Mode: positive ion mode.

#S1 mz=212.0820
86.096, 58; 167.060, 206 C11H7N2+; 185.071, 1000 C11H9N2O+; 212.082, 444 C12H10N3O+ precursor
Result: Ion C12H10N3O+, likely [M+H]+ of C12H9N3O; structure open. Retention time: 325 s.
Possible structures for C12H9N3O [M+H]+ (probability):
  9H-Pyrido[3,4-b]indole-1-carboxamide, NC(=O)c1nccc2c1[nH]c1ccccc12: 25%
  9H-pyrido[3,4-b]indole-3-carboxamide, NC(=O)c1cc2c(cn1)[nH]c1ccccc12: 12%
  something else: 63%

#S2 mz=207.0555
115.964, 68; 120.081, 97; 179.060, 1000 C12H7N2+; 197.071, 218; 207.055, 148 C13H7N2O+ precursor
Result: Composition C13H7N2O+; not identified further. Retention time: 327 s.

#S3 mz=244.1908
55.054, 86 C4H7+; 69.070, 69 C5H9+; 81.070, 140 C6H9+; 83.085, 138 C6H11+; 93.070, 47 C7H9+; 95.086, 98 C7H11+; 97.101, 72 C7H13+; 107.085, 79 C8H11+; 121.101, 76 C9H13+; 163.148, 129 C12H19+; 180.175, 219 C12H22N+; 181.158, 47 C12H21O+; 198.185, 53 C12H24NO+; 226.180, 1000 C13H24NO2+
Result: Ion C13H26NO3+, likely [M+H]+ of C13H25NO3; structure open. Retention time: 328 s.
Possible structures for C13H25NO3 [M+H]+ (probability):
  13-amino-13-oxotridecanoic acid, NC(=O)CCCCCCCCCCCC(=O)O (in silico): 21%
  something else: 79%

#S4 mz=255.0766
181.076, 319 C12H9N2+; 209.070, 66 C13H9N2O+; 227.081, 1000 C13H11N2O2+; 255.076, 937 C14H11N2O3+ precursor
Result: Ion C14H11N2O3+, likely [M+H]+ of C14H10N2O3; structure open. Retention time: 329 s.
Possible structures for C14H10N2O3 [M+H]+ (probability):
  9H-Pyrido(3,4-b)indole-3-carboxylic acid, 1-acetyl-, CC(=O)c1nc(C(=O)O)cc2c1[nH]c1ccccc12: 15%
  O=C(O)c1cc2c([nH]c3ccccc32)c(C=CO)n1 (in silico): 10%
  something else: 75%

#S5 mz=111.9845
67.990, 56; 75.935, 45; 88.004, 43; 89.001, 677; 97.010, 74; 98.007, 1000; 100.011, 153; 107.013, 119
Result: Unassigned. Retention time: 332 s.

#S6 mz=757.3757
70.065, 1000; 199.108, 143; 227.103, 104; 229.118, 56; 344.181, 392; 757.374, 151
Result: No confident match or formula. Retention time: 333 s.

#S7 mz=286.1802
67.054, 31 C5H7+; 159.068, 31; 160.076, 119 C10H10NO+; 172.075, 409 C11H10NO+; 286.180, 1000 C18H24NO2+ precursor
Result: Ion C18H24NO2+, likely [M+H]+ of C18H23NO2; structure open. Class: Quinolines and derivatives. Retention time: 334 s.

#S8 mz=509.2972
70.065, 1000 C4H8N+; 116.071, 90 C5H10NO2+; 156.102, 50 C8H14NO2+; 281.148, 105 C14H21N2O4+; 394.232, 194; 509.297, 130 C25H41N4O7+ precursor
Result: Ion C25H41N4O7+, likely [M+H]+ of C25H40N4O7; structure open. Retention time: 335 s.

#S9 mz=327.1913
70.065, 299 C4H8N+; 84.081, 77 C5H10N+; 86.096, 235 C5H12N+; 116.071, 1000 C5H10NO2+; 184.133, 67 C10H18NO2+
Result: Ion C16H27N2O5+, likely [M+H]+ of C16H26N2O5; structure open. Retention time: 339 s.

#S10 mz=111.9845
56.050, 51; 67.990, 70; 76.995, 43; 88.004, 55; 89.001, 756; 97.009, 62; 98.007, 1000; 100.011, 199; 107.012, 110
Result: Unassigned. Retention time: 340 s.

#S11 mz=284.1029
167.060, 221 C11H7N2+; 185.071, 1000 C11H9N2O+; 213.065, 439 C12H9N2O2+; 238.097, 650 C14H12N3O+; 284.102, 737 C15H14N3O3+ precursor
Result: Ion C15H14N3O3+, likely [M+H]+ of C15H13N3O3; structure open. Retention time: 345 s.
Possible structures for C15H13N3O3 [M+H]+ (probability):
  2-(9H-pyrido[3,4-b]indole-3-carbonylamino)propanoic acid, CC(NC(=O)c1cc2c(cn1)[nH]c1ccccc12)C(=O)O: 29%
  CC(NC(=O)c1nccc2c1[nH]c1ccccc12)C(=O)O (in silico): 15%
  something else: 56%

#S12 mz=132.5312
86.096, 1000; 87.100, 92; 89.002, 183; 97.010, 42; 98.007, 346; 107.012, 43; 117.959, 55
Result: Unassigned. Retention time: 346 s.

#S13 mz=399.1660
167.060, 58 C11H7N2+; 185.071, 646 C11H9N2O+; 213.065, 193 C12H9N2O2+; 248.117, 117; 266.128, 1000 C16H16N3O+; 294.123, 435 C17H16N3O2+; 399.164, 238 C20H23N4O5+ precursor
Result: Ion C20H23N4O5+, likely [M+H]+ of C20H22N4O5; structure open. Retention time: 347 s.
Possible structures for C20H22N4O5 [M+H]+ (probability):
  CC(C)C(NC(=O)c1cc2c(cn1)[nH]c1ccccc12)C(=O)NC(CO)C(=O)O (in silico): 21%
  something else: 79%

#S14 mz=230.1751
71.085, 185 C5H11+; 86.096, 1000 C5H12N+; 99.081, 122 C6H11O+; 132.102, 573 C6H14NO2+; 184.170, 42 C11H22NO+
Result: Ion C12H24NO3+, likely [M+H]+ of C12H23NO3; structure open. Class: Carboxylic acids and derivatives. Retention time: 347 s.

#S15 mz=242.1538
159.068, 57 C10H9NO+•; 168.080, 13; 172.076, 40 C11H10NO+; 173.083, 9; 184.076, 138 C12H10NO+; 185.083, 117 C12H11NO+•; 186.091, 26 C12H12NO+; 198.090, 7; 223.065, 6; 242.154, 1000 C16H20NO+ precursor
Result: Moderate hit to 2-(hept-2-en-1-yl)quinolin-4(1H)-one, CCCCC=CCc1cc(=O)c2ccccc2[nH]1; C16H19NO as [M+H]+. The formula is firmer than the structure. Retention time: 351 s.

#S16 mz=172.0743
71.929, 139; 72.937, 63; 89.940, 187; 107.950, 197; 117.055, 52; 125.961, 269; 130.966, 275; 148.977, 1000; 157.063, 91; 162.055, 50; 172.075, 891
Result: Unknown. Retention time: 354 s.

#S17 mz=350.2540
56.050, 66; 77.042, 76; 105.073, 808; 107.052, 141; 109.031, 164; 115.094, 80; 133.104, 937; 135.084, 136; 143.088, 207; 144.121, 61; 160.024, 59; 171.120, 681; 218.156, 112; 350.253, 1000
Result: No confident match or formula. Retention time: 360 s.

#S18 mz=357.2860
57.070, 60 C4H9+; 60.056, 45; 70.065, 257 C4H8N+; 72.081, 47 C4H10N+; 112.087, 96 C5H10N3+; 115.086, 69 C5H11N2O+; 116.070, 98 C5H10NO2+; 130.097, 50 C5H12N3O+; 134.973, 35; 158.092, 209 C6H12N3O2+; 175.119, 139 C6H15N4O2+; 205.145, 34; 298.236, 77; 357.285, 1000 C18H37N4O3+ precursor
Result: C18H36N4O3, [M+H]+: Arg-C12:0 or an isomer (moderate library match). CCCCCCCCCCCC(=O)NC(CCCN=C(N)N)C(=O)O Chain, branch and double-bond positions are not determined. Retention time: 360 s.

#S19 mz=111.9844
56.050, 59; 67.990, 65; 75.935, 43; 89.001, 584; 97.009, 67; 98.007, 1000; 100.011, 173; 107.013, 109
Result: No confident match or formula. Retention time: 361 s.

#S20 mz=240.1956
55.055, 158 C4H7+; 67.054, 357 C5H7+; 79.054, 170 C6H7+; 81.070, 514 C6H9+; 83.085, 154 C6H11+; 93.070, 141 C7H9+; 95.085, 1000 C7H11+; 107.086, 124 C8H11+; 109.101, 246 C8H13+; 121.101, 315 C9H13+; 135.117, 121 C10H15+; 187.148, 175 C14H19+; 223.170, 259 C14H23O2+; 240.196, 125 C14H26NO2+ precursor
Result: Composition C14H26NO2+; not identified further. Retention time: 362 s.

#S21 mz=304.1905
55.054, 31 C4H7+; 69.070, 39 C5H9+; 159.068, 122 C10H9NO+•; 162.055, 40 C9H8NO2+; 172.076, 25 C11H10NO+; 176.070, 68 C10H10NO2+; 184.075, 55; 198.091, 86; 286.180, 547 C18H24NO2+; 304.190, 1000 C18H26NO3+ precursor
Result: Composition C18H26NO3+; not identified further. Class: Quinolines and derivatives. Retention time: 364 s.

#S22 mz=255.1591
57.070, 175 C4H9+; 83.086, 43 C6H11+; 95.085, 80 C7H11+; 107.086, 47 C8H11+; 109.101, 183 C8H13+; 125.096, 48 C8H13O+; 135.080, 44 C9H11O+; 137.096, 62 C9H13O+; 139.075, 116 C8H11O2+; 149.132, 62 C11H17+; 151.148, 129 C11H19+; 167.143, 95 C11H19O+; 195.138, 1000 C12H19O2+; 255.159, 188 C14H23O4+ precursor
Result: Ion C14H23O4+, likely [M+H]+ of C14H22O4; structure open. Retention time: 364 s.

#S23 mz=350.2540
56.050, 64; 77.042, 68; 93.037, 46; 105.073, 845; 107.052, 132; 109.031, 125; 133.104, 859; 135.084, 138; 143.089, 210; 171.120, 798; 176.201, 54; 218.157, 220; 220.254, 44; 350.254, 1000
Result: No confident match or formula. Retention time: 366 s.

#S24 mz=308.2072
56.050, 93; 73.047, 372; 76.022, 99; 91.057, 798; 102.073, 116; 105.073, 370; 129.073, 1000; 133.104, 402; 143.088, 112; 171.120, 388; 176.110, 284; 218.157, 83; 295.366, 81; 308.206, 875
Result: Unassigned. Retention time: 367 s.

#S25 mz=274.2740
70.065, 68 C4H8N+; 77.924, 50; 88.076, 112 C4H10NO+; 211.883, 79; 274.274, 1000 C16H36NO2+ precursor
Result: Composition C16H36NO2+; not identified further. Retention time: 368 s.
Possible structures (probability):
  Palmitic acid, CCCCCCCCCCCCCCCC(=O)O as [M+NH4]+: 30%
  Lauryldiethanolamine, CCCCCCCCCCCCN(CCO)CCO as [M+H]+: 30%
  something else: 40%

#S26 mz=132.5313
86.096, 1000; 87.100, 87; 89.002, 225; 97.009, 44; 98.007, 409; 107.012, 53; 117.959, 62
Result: Unassigned. Retention time: 369 s.

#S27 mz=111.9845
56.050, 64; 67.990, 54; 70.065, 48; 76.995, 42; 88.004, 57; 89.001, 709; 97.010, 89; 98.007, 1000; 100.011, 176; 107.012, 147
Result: Unknown. Retention time: 371 s.

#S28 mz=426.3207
81.070, 80 C6H9+; 88.076, 69; 95.086, 84 C7H11+; 101.060, 189 C5H9O2+; 105.070, 88 C8H9+; 143.087, 72; 145.101, 92 C11H13+; 159.117, 88 C12H15+; 173.133, 84 C13H17+; 213.164, 126 C16H21+; 355.262, 1000 C24H35O2+; 360.377, 79; 373.272, 735; 426.321, 458 C24H44NO5+ precursor
Result: [M+NH4]+ of C24H40O5: cholic acid, CC(CCC(=O)O)C1CCC2C3C(O)CC4CC(O)CCC4(C)C3CC(O)C12C, or an isomer much like it. Class: Steroids and steroid derivatives. Retention time: 372 s.
Possible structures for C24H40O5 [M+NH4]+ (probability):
  cholic acid, CC(CCC(=O)O)C1CCC2C3C(O)CC4CC(O)CCC4(C)C3CC(O)C12C: 23%
  CC(CCC(=O)O)C1C(O)CC2C3C(O)CC4CCCCC4(C)C3CC(O)C21C: 6%
  avicholic acid, CC(CCC(=O)O)C1C(O)CC2C3C(O)CC4CC(O)CCC4(C)C3CCC21C: 5%
  1,3,12-Trihydroxycholan-24-oic acid, CC(CCC(=O)O)C1CCC2C3CCC4CC(O)CC(O)C4(C)C3CC(O)C12C: 4%
  3alpha,12alpha,15alpha-Trihydroxy-5beta-cholan-24-oic Acid, CC(CCC(=O)O)C1CC(O)C2C3CCC4CC(O)CCC4(C)C3CC(O)C12C: 3%
  something else: 59%

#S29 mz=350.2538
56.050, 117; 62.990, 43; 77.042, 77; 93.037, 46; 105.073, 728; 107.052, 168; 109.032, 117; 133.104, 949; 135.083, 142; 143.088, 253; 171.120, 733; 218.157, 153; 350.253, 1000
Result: No confident match or formula. Retention time: 372 s.

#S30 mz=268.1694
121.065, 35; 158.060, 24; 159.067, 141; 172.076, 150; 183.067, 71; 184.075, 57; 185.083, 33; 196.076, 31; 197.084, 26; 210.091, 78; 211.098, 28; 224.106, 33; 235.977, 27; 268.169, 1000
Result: No annotation. Retention time: 375 s.

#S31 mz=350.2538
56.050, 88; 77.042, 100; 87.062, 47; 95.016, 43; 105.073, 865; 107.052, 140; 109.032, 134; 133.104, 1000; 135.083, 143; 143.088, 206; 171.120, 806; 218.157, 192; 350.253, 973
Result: No confident match or formula. Retention time: 377 s.

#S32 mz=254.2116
55.055, 158 C4H7+; 67.054, 437 C5H7+; 69.070, 172 C5H9+; 79.054, 139 C6H7+; 81.070, 602 C6H9+; 83.085, 171 C6H11+; 93.070, 229 C7H9+; 95.085, 1000 C7H11+; 107.085, 184 C8H11+; 109.101, 548 C8H13+; 121.101, 287 C9H13+; 135.117, 239 C10H15+; 195.113, 719; 237.185, 363 C15H25O2+
Result: Composition C15H28NO2+; not identified further. Retention time: 382 s.

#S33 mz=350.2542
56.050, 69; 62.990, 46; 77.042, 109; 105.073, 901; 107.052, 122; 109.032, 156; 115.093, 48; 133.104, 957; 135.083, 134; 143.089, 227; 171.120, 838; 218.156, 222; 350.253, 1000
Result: Unknown. Retention time: 383 s.

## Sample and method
Sample origin: Pseudomonas aeruginosa
Acquired on: Q Exactive
Sample: medium: Lysogeny Broth (LB); material: culture; strain: isolate VVP11; extract: methanol; health: cystic fibrosis clinical isolate
Dataset: P aeruginosa specialized metabolome
Keywords: cystic fibrosis, pseudomonas
